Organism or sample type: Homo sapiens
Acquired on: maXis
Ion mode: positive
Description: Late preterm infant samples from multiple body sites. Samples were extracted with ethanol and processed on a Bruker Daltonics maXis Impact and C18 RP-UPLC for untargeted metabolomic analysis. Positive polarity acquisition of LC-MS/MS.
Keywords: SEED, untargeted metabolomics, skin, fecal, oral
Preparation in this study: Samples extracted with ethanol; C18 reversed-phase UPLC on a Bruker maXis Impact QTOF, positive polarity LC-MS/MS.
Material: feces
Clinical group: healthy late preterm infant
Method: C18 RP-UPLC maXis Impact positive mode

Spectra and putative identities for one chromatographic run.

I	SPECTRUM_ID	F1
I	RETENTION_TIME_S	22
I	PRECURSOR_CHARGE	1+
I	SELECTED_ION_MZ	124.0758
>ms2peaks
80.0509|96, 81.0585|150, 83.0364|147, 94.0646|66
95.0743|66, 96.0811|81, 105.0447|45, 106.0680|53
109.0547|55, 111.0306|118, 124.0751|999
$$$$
C7H10NO+; most likely C7H9NO as [M+H]+. No structure assigned. Confidence 0.97.
Peak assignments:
- m/z 80.0509 C5H6N+ (loss of C2H4O)
- m/z 94.0646 C6H8N+ (loss of CH2O)
- m/z 96.0811 C6H10N+ (loss of CO)
- m/z 124.0751 C7H10NO+ precursor

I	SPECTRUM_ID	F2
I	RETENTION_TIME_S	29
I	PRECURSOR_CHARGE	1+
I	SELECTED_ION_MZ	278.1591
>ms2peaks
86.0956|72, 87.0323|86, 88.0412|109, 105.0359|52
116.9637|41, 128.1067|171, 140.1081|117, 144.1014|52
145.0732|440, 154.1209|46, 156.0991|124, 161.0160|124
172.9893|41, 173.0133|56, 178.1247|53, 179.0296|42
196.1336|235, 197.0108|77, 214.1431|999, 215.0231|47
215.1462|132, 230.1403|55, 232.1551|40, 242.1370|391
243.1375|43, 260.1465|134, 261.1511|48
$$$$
C12H24NO6+; most likely C12H23NO6 as [M+H]+. No structure assigned. Confidence 0.97.
Peak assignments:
- m/z 86.0956 C5H12N+ (loss of C7H12O6)
- m/z 88.0412 C3H6NO2+ (loss of C9H18O4)
- m/z 128.1067 C7H14NO+ (loss of C5H10O5)
- m/z 140.1081 C8H14NO+ (loss of C4H10O5)
- m/z 144.1014 C7H14NO2+ (loss of C5H10O4)
- m/z 178.1247 C11H16NO+ (loss of CH8O5)
- m/z 196.1336 C11H18NO2+ (loss of CH6O4)
- m/z 214.1431 C11H20NO3+ (loss of CH2O2 + H2O)
- m/z 230.1403 C11H20NO4+ (loss of CH4O2)
- m/z 242.1370 C12H20NO4+ (loss of 2 H2O)

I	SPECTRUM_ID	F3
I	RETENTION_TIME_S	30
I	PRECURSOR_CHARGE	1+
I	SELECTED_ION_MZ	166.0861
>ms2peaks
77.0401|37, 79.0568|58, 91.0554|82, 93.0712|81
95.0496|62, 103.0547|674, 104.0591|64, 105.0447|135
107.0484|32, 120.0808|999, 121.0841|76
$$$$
[M+H]+ of Phenylalanine (C9H11NO2); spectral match. NC(Cc1ccccc1)C(=O)O.
Peak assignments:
- m/z 91.0554 C7H7+ benzyl/tropylium
- m/z 93.0712 C7H9+ (piece *Cc1ccccc1)
- m/z 95.0496 C6H7O+ (loss of C3H5NO)
- m/z 103.0547 C8H7+ (loss of CH5NO2)
- m/z 120.0808 C8H10N+ phenylalanine immonium

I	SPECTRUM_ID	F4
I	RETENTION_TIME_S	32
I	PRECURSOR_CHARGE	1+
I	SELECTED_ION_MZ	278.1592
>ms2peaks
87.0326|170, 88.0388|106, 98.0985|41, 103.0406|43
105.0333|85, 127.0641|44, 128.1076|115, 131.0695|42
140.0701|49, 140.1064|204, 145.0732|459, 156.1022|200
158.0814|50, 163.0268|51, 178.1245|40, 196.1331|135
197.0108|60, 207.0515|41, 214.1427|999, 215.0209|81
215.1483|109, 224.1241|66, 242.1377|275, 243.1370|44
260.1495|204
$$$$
C12H24NO6+; most likely C12H23NO6 as [M+H]+. No structure assigned. Confidence 0.98.
Peak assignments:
- m/z 88.0388 C3H6NO2+ (loss of C9H18O4)
- m/z 98.0985 C6H12N+ (loss of C6H12O6)
- m/z 103.0406 C4H7O3+ (loss of C8H17NO3)
- m/z 105.0333 C7H5O+ (loss of C5H19NO5)
- m/z 128.1076 C7H14NO+ (loss of C5H10O5)
- m/z 131.0695 C6H11O3+ (loss of C6H13NO3)
- m/z 140.0701 C7H10NO2+ (loss of C5H14O4)
- m/z 140.1064 C8H14NO+ (loss of C4H10O5)
- m/z 156.1022 C8H14NO2+ (loss of C4H10O4)
- m/z 158.0814 C7H12NO3+ (loss of C5H12O3)
- m/z 178.1245 C11H16NO+ (loss of CH8O5)
- m/z 196.1331 C11H18NO2+ (loss of CH6O4)
- m/z 214.1427 C11H20NO3+ (loss of CH2O2 + H2O)
- m/z 242.1377 C12H20NO4+ (loss of 2 H2O)
- m/z 260.1495 C12H22NO5+ (loss of H2O)

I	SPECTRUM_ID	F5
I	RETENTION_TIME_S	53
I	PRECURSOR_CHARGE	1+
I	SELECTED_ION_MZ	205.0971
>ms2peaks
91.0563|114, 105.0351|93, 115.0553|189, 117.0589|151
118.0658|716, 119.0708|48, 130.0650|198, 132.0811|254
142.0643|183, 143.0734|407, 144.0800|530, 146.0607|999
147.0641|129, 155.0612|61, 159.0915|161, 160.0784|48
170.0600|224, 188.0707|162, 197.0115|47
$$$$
Putatively Tryptophan (C11H12N2O2, [M+H]+): NC(Cc1c[nH]c2ccccc12)C(=O)O.
Peak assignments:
- m/z 91.0563 C7H7+ (loss of C4H6N2O2)
- m/z 115.0553 C9H7+ (loss of C2H6N2O2)
- m/z 118.0658 C8H8N+ (piece *c1c[nH]c2ccccc12)
- m/z 130.0650 C9H8N+ indolylmethyl (quinolinium)
- m/z 132.0811 C9H10N+ (piece *Cc1c[nH]c2ccccc12)
- m/z 142.0643 C10H8N+ (loss of CH5NO2)
- m/z 144.0800 C10H10N+ (loss of CH3NO2)
- m/z 146.0607 C9H8NO+ (loss of C2H5NO)
- m/z 159.0915 C10H11N2+ tryptophan immonium
- m/z 170.0600 C11H8NO+ (loss of H2O + NH3)
- m/z 188.0707 C11H10NO2+ (loss of NH3)

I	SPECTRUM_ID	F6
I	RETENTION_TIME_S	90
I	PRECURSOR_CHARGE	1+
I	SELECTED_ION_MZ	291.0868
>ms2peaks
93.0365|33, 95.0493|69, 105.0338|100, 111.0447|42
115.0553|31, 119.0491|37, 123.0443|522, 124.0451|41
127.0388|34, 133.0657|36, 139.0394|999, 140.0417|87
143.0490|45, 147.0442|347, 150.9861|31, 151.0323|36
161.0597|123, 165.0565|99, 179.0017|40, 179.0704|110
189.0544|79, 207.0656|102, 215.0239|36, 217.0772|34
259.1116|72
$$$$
Neutral formula C15H14O6 ([M+H]+); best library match epicatechin, SMILES Oc1cc(O)c2c(c1)OC(c1ccc(O)c(O)c1)C(O)C2. The isomer 3`,4,4`,5,7-Pentahydroxyflavan (Oc1cc(O)c2c(c1)OC(c1ccc(O)c(O)c1)CC2O) fits about as well.
Peak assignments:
- m/z 111.0447 C6H7O2+ (loss of C9H8O4)
- m/z 115.0553 C9H7+ (loss of C6H8O6)
- m/z 119.0491 C8H7O+ (loss of C7H8O5)
- m/z 123.0443 C7H7O2+ (loss of C8H8O4)
- m/z 127.0388 C6H7O3+ (loss of C9H8O3)
- m/z 133.0657 C9H9O+ (loss of C6H6O5)
- m/z 139.0394 C7H7O3+ (loss of C8H8O3)
- m/z 143.0490 C10H7O+ (loss of C5H8O5)
- m/z 147.0442 C9H7O2+ (loss of C6H8O4)
- m/z 161.0597 C10H9O2+ (loss of C5H6O4)
- m/z 165.0565 C9H9O3+ (loss of C6H6O3)
- m/z 179.0704 C10H11O3+ (loss of C5H4O3)
- m/z 189.0544 C11H9O3+ (loss of C4H6O3)
- m/z 207.0656 C11H11O4+ (loss of C4H4O2)

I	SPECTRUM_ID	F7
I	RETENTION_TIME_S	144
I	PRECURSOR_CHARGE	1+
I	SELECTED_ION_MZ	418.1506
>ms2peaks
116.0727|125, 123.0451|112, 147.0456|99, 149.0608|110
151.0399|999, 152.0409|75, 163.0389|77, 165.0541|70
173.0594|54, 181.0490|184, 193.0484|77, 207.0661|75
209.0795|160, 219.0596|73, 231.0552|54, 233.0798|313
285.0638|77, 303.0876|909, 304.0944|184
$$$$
C21H24NO8+; most likely C21H23NO8 as [M+H]+. No structure assigned. Confidence 0.95.
Peak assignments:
- m/z 116.0727 C5H10NO2+
- m/z 123.0451 C7H7O2+
- m/z 147.0456 C9H7O2+
- m/z 149.0608 C9H9O2+
- m/z 151.0399 C8H7O3+
- m/z 163.0389 C9H7O3+
- m/z 165.0541 C9H9O3+
- m/z 173.0594 C11H9O2+
- m/z 181.0490 C9H9O4+
- m/z 193.0484 C10H9O4+
- m/z 207.0661 C11H11O4+
- m/z 209.0795 C11H13O4+
- m/z 233.0798 C13H13O4+ (loss of C8H11NO4)
- m/z 303.0876 C16H15O6+ (loss of C5H9NO2)
Structure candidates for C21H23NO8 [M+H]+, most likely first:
- O=C(O)C1CCCN1Cc1c(O)cc(O)c2c1OC(c1ccc(O)c(O)c1)C(O)C2 (in silico): 0.17
- other: 0.83

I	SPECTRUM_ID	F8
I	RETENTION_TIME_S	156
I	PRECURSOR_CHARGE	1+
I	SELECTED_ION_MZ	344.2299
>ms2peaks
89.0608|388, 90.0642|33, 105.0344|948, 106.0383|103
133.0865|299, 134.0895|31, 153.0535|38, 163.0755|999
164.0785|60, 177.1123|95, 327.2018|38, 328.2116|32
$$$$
heptaethylene glycol, OCCOCCOCCOCCOCCOCCOCCO; C14H30O8, [M+NH4]+. No standard was run. Confidence 0.96.
Peak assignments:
- m/z 89.0608 C4H9O2+ (piece *CCOCCO)
- m/z 105.0344 C7H5O+
- m/z 133.0865 C6H13O3+ (piece *CCOCCOCCO)
- m/z 163.0755 C10H11O2+ (loss of C4H23NO6)
- m/z 177.1123 C8H17O4+ (piece *CCOCCOCCOCCO)
Structure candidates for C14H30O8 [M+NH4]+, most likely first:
- heptaethylene glycol, OCCOCCOCCOCCOCCOCCOCCO: 0.96
- other: 0.04

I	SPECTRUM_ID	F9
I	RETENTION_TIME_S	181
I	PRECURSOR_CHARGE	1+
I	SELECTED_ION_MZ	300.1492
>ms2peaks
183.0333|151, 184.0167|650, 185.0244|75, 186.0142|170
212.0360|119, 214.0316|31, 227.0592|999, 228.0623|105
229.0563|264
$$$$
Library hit: Metoclopramide; C14H22ClN3O2; [M+H]+; c1c(N)c(Cl)cc(C(=O)NCCN(CC)CC)c1OC.
Peak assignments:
- m/z 183.0333 C8H8ClN2O+ (loss of C6H15NO)
- m/z 184.0167 C8H7ClNO2+ (piece *C(=O)c1cc(Cl)c(N)cc1OC)
- m/z 227.0592 C10H12ClN2O2+ (piece *CCNC(=O)c1cc(Cl)c(N)cc1OC)

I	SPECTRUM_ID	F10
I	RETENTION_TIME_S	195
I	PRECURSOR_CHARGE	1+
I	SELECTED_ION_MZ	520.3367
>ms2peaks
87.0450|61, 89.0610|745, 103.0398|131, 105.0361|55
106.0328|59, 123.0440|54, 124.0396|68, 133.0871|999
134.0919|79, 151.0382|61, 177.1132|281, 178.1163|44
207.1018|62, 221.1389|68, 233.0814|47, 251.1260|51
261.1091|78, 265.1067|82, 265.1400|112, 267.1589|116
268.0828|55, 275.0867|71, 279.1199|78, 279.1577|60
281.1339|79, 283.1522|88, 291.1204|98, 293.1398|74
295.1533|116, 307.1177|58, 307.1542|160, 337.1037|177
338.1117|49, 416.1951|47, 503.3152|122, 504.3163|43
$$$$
undecaethylene glycol, OCCOCCOCCOCCOCCOCCOCCOCCOCCOCCOCCO; C22H46O12, [M+NH4]+. No standard was run. Confidence 0.91.
Peak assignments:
- m/z 87.0450 C4H7O2+
- m/z 89.0610 C4H9O2+ (piece *CCOCCO)
- m/z 103.0398 C4H7O3+
- m/z 123.0440 C7H7O2+
- m/z 133.0871 C6H13O3+ (piece *CCOCCOCCO)
- m/z 151.0382 C8H7O3+
- m/z 177.1132 C8H17O4+ (piece *CCOCCOCCOCCO)
- m/z 207.1018 C12H15O3+
- m/z 221.1389 C10H21O5+ (piece *CCOCCOCCOCCOCCO)
- m/z 233.0814 C13H13O4+
- m/z 251.1260 C14H19O4+
- m/z 265.1067 C14H17O5+
- m/z 267.1589 C15H23O4+
- m/z 279.1577 C16H23O4+
Structure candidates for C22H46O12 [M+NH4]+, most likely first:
- undecaethylene glycol, OCCOCCOCCOCCOCCOCCOCCOCCOCCOCCOCCO: 0.91
- other: 0.09

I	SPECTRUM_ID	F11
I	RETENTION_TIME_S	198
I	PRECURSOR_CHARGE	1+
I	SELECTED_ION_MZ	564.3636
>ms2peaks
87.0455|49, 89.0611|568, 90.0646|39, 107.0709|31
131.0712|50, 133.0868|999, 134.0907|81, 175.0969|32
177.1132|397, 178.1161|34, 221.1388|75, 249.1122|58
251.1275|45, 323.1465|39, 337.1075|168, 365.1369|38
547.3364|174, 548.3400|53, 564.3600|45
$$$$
[M+NH4]+ of C24H50O13. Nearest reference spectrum dodecaethylene glycol, OCCOCCOCCOCCOCCOCCOCCOCCOCCOCCOCCOCCO; the fit is partial, so an isomer is as likely.
Peak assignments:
- m/z 87.0455 C4H7O2+
- m/z 89.0611 C4H9O2+
- m/z 131.0712 C6H11O3+
- m/z 133.0868 C6H13O3+
- m/z 175.0969 C8H15O4+
- m/z 177.1132 C8H17O4+
- m/z 221.1388 C10H21O5+
- m/z 547.3364 C24H51O13+ (loss of NH3)
- m/z 564.3600 C24H54NO13+ precursor

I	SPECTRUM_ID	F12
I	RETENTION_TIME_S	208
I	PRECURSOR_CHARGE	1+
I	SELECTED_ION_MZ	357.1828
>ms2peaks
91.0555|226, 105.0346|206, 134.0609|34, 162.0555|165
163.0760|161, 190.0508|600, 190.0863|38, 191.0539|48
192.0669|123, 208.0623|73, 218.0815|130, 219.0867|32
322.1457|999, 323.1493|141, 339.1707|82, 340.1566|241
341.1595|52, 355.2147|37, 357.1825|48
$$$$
C20H25N2O4+; most likely C20H24N2O4 as [M+H]+. No structure assigned. Confidence 0.94.
Peak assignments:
- m/z 91.0555 C7H7+
- m/z 105.0346 C7H5O+
- m/z 162.0555 C9H8NO2+ (loss of C11H17NO2)
- m/z 163.0760 C10H11O2+ (loss of C10H14N2O2)
- m/z 190.0508 C10H8NO3+ (loss of C10H17NO)
- m/z 192.0669 C10H10NO3+ (loss of C10H15NO)
- m/z 208.0623 C10H10NO4+ (loss of C10H15N)
- m/z 218.0815 C12H12NO3+ (loss of C8H13NO)
- m/z 322.1457 C20H20NO3+ (loss of H2O + NH3)
- m/z 339.1707 C20H23N2O3+ (loss of H2O)
- m/z 340.1566 C20H22NO4+ (loss of NH3)
